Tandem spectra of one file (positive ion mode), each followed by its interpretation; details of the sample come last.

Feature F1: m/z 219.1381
- 105.0703	10 <C8H9+>
- 119.0857	11 <C9H11+>
- 131.0857	33 <C10H11+ loss of C4H8O2>
- 145.1013	40 <C11H13+ loss of C3H6O2>
- 159.0805	9 <C11H11O+ loss of C3H8O>
- 159.1169	13 <C12H15+ loss of C2H4O2>
- 173.1326	100 <C13H17+ loss of CH2O2>
- 191.1431	17 <C13H19O+ loss of CO>
- 201.1275	10 <C14H17O+ loss of H2O>
- 219.1377	77 <C14H19O2+ precursor>
Best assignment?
Composition C14H19O2+; not identified further. (p = 1.00). RT 7.6 min.

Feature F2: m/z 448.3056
- 98.0969	4 <C6H12N+>
- 178.1591	12 <C12H20N+>
- 204.1747	6 <C14H22N+>
- 262.2167	4 <C17H28NO+>
- 322.2379	15 <C19H32NO3+>
- 344.2950	33 <C23H38NO+>
- 386.3054	16 <C25H40NO2+ loss of CH2O3>
- 404.3162	100 <C25H42NO3+ loss of CO2>
- 412.2501	4
- 448.3068	36 <C26H42NO5+ precursor>
What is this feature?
Composition C26H42NO5+; not identified further. (p = 0.99). RT 7.7 min.

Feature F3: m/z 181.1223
- 93.0704	6 <C7H9+ loss of C4H8O2>
- 95.0861	6 <C7H11+ loss of C4H6O2>
- 107.0859	13 <C8H11+ loss of C3H6O2>
- 121.1015	11 <C9H13+ loss of C2H4O2>
- 125.0601	4 <C7H9O2+ loss of C4H8>
- 135.1170	24 <C10H15+ loss of CH2O2>
- 139.0754	5 <C8H11O2+ loss of C3H6>
- 145.1012	6 <C11H13+ loss of 2 H2O>
- 163.1118	20 <C11H15O+ loss of H2O>
- 181.1223	100 <C11H17O2+ precursor>
Which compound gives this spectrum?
Putatively Dihydroactinidiolide (C11H16O2, [M+H]+): CC1(C)CCCC2(C)OC(=O)C=C12. Class: Organoheterocyclic compounds > Benzofurans. RT 7.7 min.

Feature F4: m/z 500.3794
- 98.0970	27
- 99.0808	9 <C6H11O+>
- 101.0967	7 <C6H13O+>
- 112.1123	10
- 115.0758	26 <C6H11O2+>
- 117.0914	100 <C6H13O2+>
- 175.1331	41 <C9H19O3+>
- 176.1440	6 <C12H18N+>
- 233.1751	22 <C12H25O4+>
- 483.3513	6
Annotation?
Composition C24H54NO9+; not identified further. Class: Organooxygen compounds. (p = 1.00). RT 7.8 min.

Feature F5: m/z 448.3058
- 98.0969	26 <C6H12N+>
- 178.1592	13 <C12H20N+>
- 204.1745	4 <C14H22N+>
- 262.2171	4 <C17H28NO+>
- 304.2284	4
- 322.2378	14 <C19H32NO3+>
- 344.2950	30 <C23H38NO+>
- 386.3055	16 <C25H40NO2+ loss of CH2O3>
- 404.3162	100 <C25H42NO3+ loss of CO2>
- 448.3060	33 <C26H42NO5+ precursor>
What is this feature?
Composition C26H42NO5+; not identified further. (p = 0.99). RT 7.9 min.

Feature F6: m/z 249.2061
- 115.1121	100 <C7H15O+>
- 117.0914	83 <C6H13O2+>
- 119.0859	32 <C9H11+>
- 133.1015	30 <C10H13+>
- 147.1169	26 <C11H15+>
- 173.1540	79 <C10H21O2+ loss of C3H8O2>
- 189.1638	27
- 203.1433	27
- 231.1384	46
- 231.1743	40
Identity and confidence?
C13H29O4+; most likely C13H28O4 as [M+H]+. No structure assigned. Class: Organooxygen compounds. (p = 0.96). RT 8.0 min.

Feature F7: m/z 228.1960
- 81.0705	45 <C6H9+>
- 83.0862	38 <C6H11+>
- 95.0861	100 <C7H11+>
- 97.1017	26 <C7H13+>
- 109.1016	64 <C8H13+>
- 119.0858	20 <C9H11+>
- 133.1013	24 <C10H13+ loss of C3H13NO2>
- 147.1169	13 <C11H15+ loss of C2H11NO2>
- 175.1483	69 <C13H19+ loss of 2 H2O + NH3>
- 193.1589	26 <C13H21O+ loss of H2O + NH3>
Best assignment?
Composition C13H26NO2+; not identified further. Class: Fatty Acyls. (p = 1.00). RT 8.1 min.

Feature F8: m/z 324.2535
- 79.0549	33 <C6H7+>
- 81.0706	61 <C6H9+>
- 93.0705	51 <C7H9+>
- 95.0861	83 <C7H11+>
- 109.1017	44 <C8H13+>
- 121.1015	35 <C9H13+>
- 135.1170	36 <C10H15+>
- 288.2323	100 <C19H30NO+ loss of 2 H2O>
- 306.2430	78 <C19H32NO2+ loss of H2O>
- 324.2534	44 <C19H34NO3+ precursor>
What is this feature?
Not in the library, but it fragments like rosiptor (C=C1CCC2C(CN)C(C3(C)CCC(O)CC3CO)CCC12C) offset by +1.9793 = +O -CH2. That gives C19H33NO3 ([M+H]+). The link is tentative. RT 8.1 min.

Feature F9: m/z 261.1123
- 95.0862	4
- 131.0493	15 <C9H7O+>
- 159.1171	3
- 187.0335	15
- 189.0548	100 <C11H9O3+ loss of C4H8O>
- 201.0912	4 <C13H13O2+ loss of C2H4O2>
- 201.1274	4
- 243.1016	16 <C15H15O3+ loss of H2O>
- 243.1382	6
- 261.1119	21 <C15H17O4+ precursor>
What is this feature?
Composition C15H17O4+; not identified further. Class: Coumarins and derivatives. (p = 1.00). RT 8.1 min.

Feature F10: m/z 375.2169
- 91.0588	19
- 161.0963	18 <C11H13O+>
- 197.0964	26 <C14H13O+>
- 255.1747	22 <C18H23O+>
- 265.1586	22 <C19H21O+>
- 311.1998	20
- 339.1955	54 <C22H27O3+ loss of 2 H2O>
- 357.2026	17
- 359.0286	34
- 375.2162	100 <C22H31O5+ precursor>
Identity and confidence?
Composition C22H31O5+; not identified further. (p = 1.00). RT 8.1 min.

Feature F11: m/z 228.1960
- 81.0706	41 <C6H9+>
- 83.0862	33 <C6H11+>
- 93.0704	13 <C7H9+>
- 95.0861	100 <C7H11+>
- 97.1017	24 <C7H13+>
- 109.1016	61 <C8H13+>
- 119.0858	16 <C9H11+>
- 133.1014	21 <C10H13+ loss of C3H13NO2>
- 175.1483	62 <C13H19+ loss of 2 H2O + NH3>
- 193.1589	24 <C13H21O+ loss of H2O + NH3>
Identity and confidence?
Composition C13H26NO2+; not identified further. Class: Fatty Acyls. (p = 1.00). RT 8.2 min.

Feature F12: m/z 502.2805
- 98.0970	100 <C6H12N+>
- 107.0496	9 <C7H7O+>
- 110.0968	3
- 112.1125	4 <C7H14N+>
- 148.1121	4
- 193.0861	14 <C11H13O3+>
- 287.1280	14 <C17H19O4+>
- 398.2330	11 <C24H32NO4+>
- 484.2671	6
- 502.2787	24 <C28H40NO7+ precursor>
Which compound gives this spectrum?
Composition C28H40NO7+; not identified further. (p = 0.95). RT 8.2 min.

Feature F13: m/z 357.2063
- 91.0584	64
- 95.0861	30 <C7H11+>
- 161.0964	38 <C11H13O+>
- 197.0965	68 <C14H13O+>
- 253.1590	26 <C18H21O+>
- 255.1745	40 <C18H23O+>
- 265.1592	29 <C19H21O+ loss of C3H8O3>
- 311.2009	42 <C21H27O2+ loss of CH2O2>
- 339.1965	87 <C22H27O3+ loss of H2O>
- 357.2060	100 <C22H29O4+ precursor>
Identity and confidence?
Composition C22H29O4+; not identified further. (p = 1.00). RT 8.2 min.

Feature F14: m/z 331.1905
- 81.0706	24 <C6H9+>
- 95.0861	49 <C7H11+>
- 107.0860	26 <C8H11+>
- 119.0859	24 <C9H11+>
- 133.1015	31 <C10H13+>
- 135.1170	27 <C10H15+>
- 267.1745	33 <C19H23O+ loss of CH2O2 + H2O>
- 295.1694	72 <C20H23O2+ loss of 2 H2O>
- 313.1800	56 <C20H25O3+ loss of H2O>
- 331.1899	100 <C20H27O4+ precursor>
Best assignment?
Composition C20H27O4+; not identified further. (p = 1.00). RT 8.2 min.

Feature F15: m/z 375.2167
- 83.0498	16 <C5H7O+>
- 161.0961	22 <C11H13O+>
- 197.0964	39 <C14H13O+>
- 253.1587	18 <C18H21O+>
- 255.1745	29 <C18H23O+>
- 265.1587	30 <C19H21O+>
- 311.2003	27 <C21H27O2+ loss of CH2O2 + H2O>
- 339.1953	63 <C22H27O3+ loss of 2 H2O>
- 357.2026	22
- 375.2164	100 <C22H31O5+ precursor>
What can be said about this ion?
Composition C22H31O5+; not identified further. (p = 1.00). RT 8.2 min.

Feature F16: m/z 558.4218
- 83.0861	9 <C6H11+>
- 89.0603	8 <C4H9O2+>
- 99.0809	5 <C6H11O+>
- 104.1076	5
- 110.0968	23
- 115.0756	14 <C6H11O2+>
- 117.0914	100 <C6H13O2+>
- 131.0707	6 <C6H11O3+>
- 175.1331	43 <C9H19O3+>
- 233.1743	14 <C12H25O4+>
Identity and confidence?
Composition C27H60NO10+; not identified further. Class: Organooxygen compounds. (p = 1.00). RT 8.2 min.

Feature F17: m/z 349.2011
- 81.0705	31 <C6H9+>
- 95.0861	54 <C7H11+>
- 111.0809	36 <C7H11O+>
- 133.1014	33 <C10H13+>
- 267.1748	50 <C19H23O+ loss of CH6O4>
- 285.1851	77 <C19H25O2+ loss of CH2O2 + H2O>
- 295.1696	87 <C20H23O2+ loss of 3 H2O>
- 313.1803	79 <C20H25O3+ loss of 2 H2O>
- 331.1912	100 <C20H27O4+ loss of H2O>
- 349.2012	83 <C20H29O5+ precursor>
Best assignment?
C20H29O5+; most likely C20H28O5 as [M+H]+. No structure assigned. (p = 0.84). RT 8.2 min.

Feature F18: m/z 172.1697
- 109.1016	2 <C8H13+ loss of C2H9NO>
- 116.1074	20 <C6H14NO+ loss of C4H8>
- 130.1593	21 <C8H20N+ loss of C2H2O>
- 172.1697	100 <C10H22NO+ precursor>
What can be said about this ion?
C10H22NO+; most likely C10H21NO as [M+H]+. No structure assigned. Class: Carboxylic acids and derivatives. (p = 0.98). RT 8.2 min.
Possible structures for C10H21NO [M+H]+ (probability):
  N,N-Dibutylacetamide, CCCCN(CCCC)C(C)=O, p=17%
  none of these, p=83%

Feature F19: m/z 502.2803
- 98.0969	100 <C6H12N+>
- 107.0496	8 <C7H7O+>
- 110.0969	6 <C7H12N+>
- 148.1122	4
- 193.0860	13 <C11H13O3+>
- 204.1383	3
- 287.1278	13 <C17H19O4+>
- 398.2329	11 <C24H32NO4+>
- 484.2615	5
- 502.2783	25 <C28H40NO7+ precursor>
Annotation?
Composition C28H40NO7+; not identified further. (p = 0.95). RT 8.3 min.

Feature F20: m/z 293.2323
- 85.1018	100 <C6H13+>
- 87.0447	6 <C4H7O2+>
- 89.0603	65 <C4H9O2+>
- 95.0861	6 <C7H11+>
- 107.0860	5 <C8H11+>
- 129.1276	12 <C8H17O+>
- 133.0861	9 <C6H13O3+>
- 173.1537	6 <C10H21O2+>
- 275.1639	7
- 275.2001	9
What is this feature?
C15H33O5+; most likely C15H32O5 as [M+H]+. No structure assigned. Class: Organooxygen compounds. (p = 0.99). RT 8.3 min.

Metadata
Source given for the study: environmental samples
Mass spectrometer: Q Exactive
Preparation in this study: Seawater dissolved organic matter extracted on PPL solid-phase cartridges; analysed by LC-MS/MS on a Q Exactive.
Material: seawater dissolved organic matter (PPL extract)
Extract: PPL solid phase extraction
Setting: coastal survey (SMART)
Project: Hawaii SMART and MBHUI coastal survey by LC-MS/MS
Keywords: DOM, Hawaii, Non-targeted LC-MS/MS
MassIVE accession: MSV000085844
